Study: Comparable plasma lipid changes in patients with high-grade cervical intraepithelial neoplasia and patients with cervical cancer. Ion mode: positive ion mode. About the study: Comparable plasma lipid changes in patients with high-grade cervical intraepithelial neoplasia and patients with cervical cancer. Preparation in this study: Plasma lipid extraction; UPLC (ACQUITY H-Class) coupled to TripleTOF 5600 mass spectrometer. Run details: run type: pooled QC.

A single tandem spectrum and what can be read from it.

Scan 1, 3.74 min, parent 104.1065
MAJOR, 20-100%: [104.1077 [C5H14NO+ (precursor)]	104.1033]
MODERATE, 5-20%: [60.0807 [C3H10N+]	58.0664 [C3H8N+]]
MINOR, 0-5%: [59.0731	60.0435 [C2H6NO+]	60.0917	61.0550	62.0515	62.0571	86.0973 [C5H12N+]	87.1045]

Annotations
1 (104.1065): Composition C5H14NO+; not identified further. Confidence 0.94.
